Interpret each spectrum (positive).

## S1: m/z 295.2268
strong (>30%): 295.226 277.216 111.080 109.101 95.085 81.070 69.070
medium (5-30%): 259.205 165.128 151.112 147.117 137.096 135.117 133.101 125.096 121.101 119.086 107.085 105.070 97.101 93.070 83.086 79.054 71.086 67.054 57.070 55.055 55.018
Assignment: Ion formula C18H31O3+; adduct and structure open. Retention 373 s.
Assigned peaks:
- m/z 295.226 C18H31O3+ (precursor)
- m/z 277.216 C18H29O2+
- m/z 259.205 C18H27O+
- m/z 165.128 C11H17O+
- m/z 151.112 C10H15O+
- m/z 147.117 C11H15+
- m/z 137.096 C9H13O+
- m/z 135.117 C10H15+
- m/z 133.101 C10H13+
- m/z 125.096 C8H13O+
- m/z 121.101 C9H13+
- m/z 119.086 C9H11+
- m/z 111.080 C7H11O+
- m/z 109.101 C8H13+
- m/z 107.085 C8H11+
- m/z 105.070 C8H9+
- m/z 97.101 C7H13+
- m/z 95.085 C7H11+
- m/z 93.070 C7H9+
- m/z 83.086 C6H11+
- m/z 81.070 C6H9+
- m/z 79.054 C6H7+
- m/z 71.086 C5H11+
- m/z 69.070 C5H9+
- m/z 67.054 C5H7+
- m/z 57.070 C4H9+
- m/z 55.055 C4H7+
- m/z 55.018 C3H3O+

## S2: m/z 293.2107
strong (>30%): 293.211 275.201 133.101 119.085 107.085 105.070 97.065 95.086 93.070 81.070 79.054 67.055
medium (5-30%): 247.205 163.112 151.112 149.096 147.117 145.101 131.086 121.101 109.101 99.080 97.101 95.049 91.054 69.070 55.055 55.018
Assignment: C18H29O3+; most likely C18H28O3 as [M+H]+. No structure assigned. Retention 378 s.
Assigned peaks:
- m/z 293.211 C18H29O3+ (precursor)
- m/z 275.201 C18H27O2+
- m/z 247.205 C17H27O+
- m/z 163.112 C11H15O+
- m/z 151.112 C10H15O+
- m/z 149.096 C10H13O+
- m/z 147.117 C11H15+
- m/z 145.101 C11H13+
- m/z 133.101 C10H13+
- m/z 131.086 C10H11+
- m/z 121.101 C9H13+
- m/z 119.085 C9H11+
- m/z 109.101 C8H13+
- m/z 107.085 C8H11+
- m/z 105.070 C8H9+
- m/z 99.080 C6H11O+
- m/z 97.101 C7H13+
- m/z 97.065 C6H9O+
- m/z 95.086 C7H11+
- m/z 95.049 C6H7O+
- m/z 93.070 C7H9+
- m/z 91.054 C7H7+
- m/z 81.070 C6H9+
- m/z 79.054 C6H7+
- m/z 69.070 C5H9+
- m/z 67.055 C5H7+
- m/z 55.055 C4H7+
- m/z 55.018 C3H3O+

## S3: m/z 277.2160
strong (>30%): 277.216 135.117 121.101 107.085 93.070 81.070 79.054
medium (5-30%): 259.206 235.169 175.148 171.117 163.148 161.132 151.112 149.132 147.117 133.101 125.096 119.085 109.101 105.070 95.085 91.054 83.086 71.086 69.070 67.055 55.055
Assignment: Ion formula C18H29O2+; adduct and structure open. Retention 394 s.
Assigned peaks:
- m/z 277.216 C18H29O2+ (precursor)
- m/z 259.206 C18H27O+
- m/z 235.169 C15H23O2+
- m/z 175.148 C13H19+
- m/z 163.148 C12H19+
- m/z 161.132 C12H17+
- m/z 151.112 C10H15O+
- m/z 149.132 C11H17+
- m/z 147.117 C11H15+
- m/z 135.117 C10H15+
- m/z 133.101 C10H13+
- m/z 125.096 C8H13O+
- m/z 121.101 C9H13+
- m/z 119.085 C9H11+
- m/z 109.101 C8H13+
- m/z 107.085 C8H11+
- m/z 105.070 C8H9+
- m/z 95.085 C7H11+
- m/z 93.070 C7H9+
- m/z 91.054 C7H7+
- m/z 83.086 C6H11+
- m/z 81.070 C6H9+
- m/z 79.054 C6H7+
- m/z 71.086 C5H11+
- m/z 69.070 C5H9+
- m/z 67.055 C5H7+
- m/z 55.055 C4H7+

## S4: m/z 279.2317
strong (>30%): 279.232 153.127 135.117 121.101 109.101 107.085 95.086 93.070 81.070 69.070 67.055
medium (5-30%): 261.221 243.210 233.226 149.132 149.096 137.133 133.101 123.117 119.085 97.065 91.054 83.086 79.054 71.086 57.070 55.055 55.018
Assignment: Ion formula C18H31O2+; adduct and structure open. Retention 417 s.
Assigned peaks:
- m/z 279.232 C18H31O2+ (precursor)
- m/z 261.221 C18H29O+
- m/z 243.210 C18H27+
- m/z 233.226 C17H29+
- m/z 153.127 C10H17O+
- m/z 149.132 C11H17+
- m/z 149.096 C10H13O+
- m/z 137.133 C10H17+
- m/z 135.117 C10H15+
- m/z 133.101 C10H13+
- m/z 123.117 C9H15+
- m/z 121.101 C9H13+
- m/z 119.085 C9H11+
- m/z 109.101 C8H13+
- m/z 107.085 C8H11+
- m/z 97.065 C6H9O+
- m/z 95.086 C7H11+
- m/z 93.070 C7H9+
- m/z 91.054 C7H7+
- m/z 83.086 C6H11+
- m/z 81.070 C6H9+
- m/z 79.054 C6H7+
- m/z 71.086 C5H11+
- m/z 69.070 C5H9+
- m/z 67.055 C5H7+
- m/z 57.070 C4H9+
- m/z 55.055 C4H7+
- m/z 55.018 C3H3O+

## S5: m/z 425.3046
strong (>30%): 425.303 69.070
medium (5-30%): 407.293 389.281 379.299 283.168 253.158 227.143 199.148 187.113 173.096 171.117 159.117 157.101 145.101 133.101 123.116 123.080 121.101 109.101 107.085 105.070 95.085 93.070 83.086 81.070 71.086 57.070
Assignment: Ion formula C28H41O3+; adduct and structure open. Class: Steroids and steroid derivatives. Retention 423 s.
Assigned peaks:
- m/z 425.303 C28H41O3+ (precursor)
- m/z 379.299 C27H39O+
- m/z 283.168 C19H23O2+
- m/z 253.158 C18H21O+
- m/z 227.143 C16H19O+
- m/z 199.148 C15H19+
- m/z 173.096 C12H13O+
- m/z 171.117 C13H15+
- m/z 159.117 C12H15+
- m/z 157.101 C12H13+
- m/z 145.101 C11H13+
- m/z 133.101 C10H13+
- m/z 123.116 C9H15+
- m/z 123.080 C8H11O+
- m/z 121.101 C9H13+
- m/z 109.101 C8H13+
- m/z 107.085 C8H11+
- m/z 105.070 C8H9+
- m/z 95.085 C7H11+
- m/z 93.070 C7H9+
- m/z 83.086 C6H11+
- m/z 81.070 C6H9+
- m/z 71.086 C5H11+
- m/z 69.070 C5H9+
- m/z 57.070 C4H9+

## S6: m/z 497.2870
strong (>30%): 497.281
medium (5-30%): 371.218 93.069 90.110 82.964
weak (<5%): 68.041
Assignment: Unassigned. Retention 425 s.

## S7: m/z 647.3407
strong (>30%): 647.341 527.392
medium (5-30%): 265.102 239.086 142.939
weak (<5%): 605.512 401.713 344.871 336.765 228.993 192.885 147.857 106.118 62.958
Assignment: Unknown. Retention 443 s.

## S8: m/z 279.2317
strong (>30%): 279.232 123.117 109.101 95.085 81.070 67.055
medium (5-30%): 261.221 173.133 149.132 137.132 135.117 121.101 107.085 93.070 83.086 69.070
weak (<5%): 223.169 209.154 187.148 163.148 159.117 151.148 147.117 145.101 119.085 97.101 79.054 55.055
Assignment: Ion formula C18H31O2+; adduct and structure open. Class: Fatty Acyls. Retention 451 s.
Assigned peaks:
- m/z 279.232 C18H31O2+ (precursor)
- m/z 261.221 C18H29O+
- m/z 223.169 C14H23O2+
- m/z 209.154 C13H21O2+
- m/z 151.148 C11H19+
- m/z 149.132 C11H17+
- m/z 147.117 C11H15+
- m/z 137.132 C10H17+
- m/z 135.117 C10H15+
- m/z 123.117 C9H15+
- m/z 121.101 C9H13+
- m/z 119.085 C9H11+
- m/z 109.101 C8H13+
- m/z 107.085 C8H11+
- m/z 95.085 C7H11+
- m/z 93.070 C7H9+
- m/z 83.086 C6H11+
- m/z 81.070 C6H9+
- m/z 79.054 C6H7+
- m/z 69.070 C5H9+
- m/z 67.055 C5H7+
- m/z 55.055 C4H7+

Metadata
Source given for the study: environmental samples
Instrument: Q Exactive
Preparation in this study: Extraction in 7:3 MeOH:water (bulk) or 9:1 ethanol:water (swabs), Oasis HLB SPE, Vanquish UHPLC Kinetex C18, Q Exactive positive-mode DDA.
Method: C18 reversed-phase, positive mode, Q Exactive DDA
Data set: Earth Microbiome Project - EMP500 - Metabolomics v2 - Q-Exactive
